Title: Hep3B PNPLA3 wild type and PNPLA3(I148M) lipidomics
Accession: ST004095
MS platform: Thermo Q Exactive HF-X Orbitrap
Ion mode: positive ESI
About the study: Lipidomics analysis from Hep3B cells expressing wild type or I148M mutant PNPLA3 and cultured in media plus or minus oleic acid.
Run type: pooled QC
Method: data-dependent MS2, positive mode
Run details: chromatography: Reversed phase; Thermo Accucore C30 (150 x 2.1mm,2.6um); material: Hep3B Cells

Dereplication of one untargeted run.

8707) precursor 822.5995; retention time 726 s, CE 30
701.8981 1
302.8033 2
302.7819 1
184.0732 100 C5H15NO4P+
124.9997 2
86.0969 5 C5H12N+
Result: The ion is C47H85NO8P+. Likely class: Glycerophospholipids.

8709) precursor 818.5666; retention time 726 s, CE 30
701.5789 6
635.4980 5
593.5967 4
302.8047 8
302.7835 12
237.2929 3
184.0732 100
179.2129 3
146.9815 11 C2H5NaO4P+
103.9434 4
86.0968 6 C5H12N+
83.0859 4 C6H11+
Result: The ion is C45H82NNaO8P+. Likely class: Glycerophospholipids. Another ion of the same compound would help confirm this.

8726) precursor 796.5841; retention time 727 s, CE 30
184.0731 100 C5H15NO4P+
124.9999 1
86.0968 5 C5H12N+
60.0814 1
Result: Ion formula probably C45H83NO8P+.

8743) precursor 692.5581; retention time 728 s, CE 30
492.4839 4
447.1132 3
440.9232 3
384.0023 3
302.7960 7
298.2643 3
285.8824 2
184.0731 100 C5H15NO4P+
176.0948 3
124.9998 4
86.0968 3
67.8957 3
Result: Lipid: PC O-30:0 (C38H78NO7P, [M+H]+).

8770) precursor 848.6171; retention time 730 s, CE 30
776.1675 12
703.1254 12
703.0551 11
457.5344 11
318.9588 12
302.7886 45
216.8470 12
184.0821 16
184.0732 100 C5H15NO4P+
162.9559 10
155.8476 11
110.9873 11
99.8831 10
88.0713 11
83.0160 10
79.9530 10
Result: Formula only (level 4): ion C49H87NO8P+; adduct uncertain.

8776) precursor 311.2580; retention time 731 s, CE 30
164.0240 46
98.0372 44
97.1013 58 C7H13+
83.0859 100 C6H11+
69.0705 46 C5H9+
54.9485 47
Result: The ion is C19H35O3+. Possibly formed in the source.

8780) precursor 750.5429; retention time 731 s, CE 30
709.0911 19
390.2762 88 C24H38O4+•
387.2891 77
361.2724 82
302.7944 63
292.2993 63
266.2834 28
203.1793 51 C15H23+
186.0775 17 C8H12NO4+
185.0763 21
184.0730 51 C5H15NO4P+
175.1480 19 C13H19+
171.1165 30 C13H15+
157.1009 26 C12H13+
147.1165 38 C11H15+
145.1010 29 C11H13+
135.1165 34 C10H15+
133.1009 49 C10H13+
131.0853 41 C10H11+
129.0544 52 C6H9O3+
121.1010 57 C9H13+
119.0855 81 C9H11+
117.0700 27 C9H9+
109.1012 56 C8H13+
107.0856 47 C8H11+
105.0700 47 C8H9+
95.0859 76 C7H11+
93.0703 96 C7H9+
93.0524 17
91.0547 70 C7H7+
83.0859 20 C6H11+
81.0704 100 C6H9+
79.0546 47 C6H7+
69.0705 35 C5H9+
67.0549 76 C5H7+
57.0704 19 C4H9+
Result: The ion is C43H77NO7P+.

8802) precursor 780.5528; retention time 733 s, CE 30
639.5328 39
597.4820 20
575.4998 10
353.3044 85
330.2769 9
302.7867 24
279.2682 10 C19H35O+
203.1792 21 C15H23+
185.1319 10 C14H17+
184.0730 100 C5H15NO4P+
149.1321 9 C11H17+
147.1165 11 C11H15+
146.9815 36
135.1165 16 C10H15+
133.1009 18 C10H13+
131.0854 10 C10H11+
121.1011 25 C9H13+
119.0855 20 C9H11+
111.1172 10 C8H15+
109.1011 20 C8H13+
107.0855 15 C8H11+
105.0700 20 C8H9+
97.1013 16 C7H13+
95.0857 52 C7H11+
93.0701 22 C7H9+
91.0545 23 C7H7+
86.0968 16 C5H12N+
85.1016 8 C6H13+
83.0860 31 C6H11+
81.0703 33 C6H9+
79.0546 13 C6H7+
71.0859 12 C5H11+
69.0703 17 C5H9+
67.0547 23 C5H7+
57.0704 9 C4H9+
55.0549 8 C4H7+
Result: The ion is C44H79NO8P+.

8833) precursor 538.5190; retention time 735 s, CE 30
530.1603 3
315.1164 2
302.7955 10
285.7733 3
282.2784 16
264.2681 100
254.2478 4
252.2684 11 C17H34N+
236.2370 15 C16H30N+
186.2229 3
96.0853 2
84.9452 3
Result: [M+H]+ of Cer 18:1;O2/16:0, C34H67NO3 (rule-based lipid annotation).

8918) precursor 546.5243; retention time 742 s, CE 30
472.0197 10
455.3930 11
386.9399 12
302.7870 33
297.3405 10
282.2788 21 C18H36NO+
264.2682 100 C18H34N+
230.8498 12
204.8969 10
153.1924 10
146.8940 10
85.8754 10
Result: [M+H-H2O]+ of Cer 18:1;O2/18:1, C36H69NO3 (rule-based lipid annotation).

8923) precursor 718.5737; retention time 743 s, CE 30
302.8001 6
204.2149 2
184.8051 2
184.0731 100 C5H15NO4P+
136.8757 2
104.1072 3
88.9555 2
86.0967 5 C5H12N+
76.9007 2
Result: Lipid: PC O-32:1 (C40H80NO7P, [M+H]+). Only the total of carbons and double bonds is known.

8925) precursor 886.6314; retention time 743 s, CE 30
874.4426 10
528.2252 9
452.1629 9 C25H27NO5P+
302.7946 38
236.8538 8
187.9909 8
184.0732 100 C5H15NO4P+
86.0968 9 C5H12N+
74.8843 9
Result: Lipid: PC 44:8 (C52H88NO8P, [M+H]+).
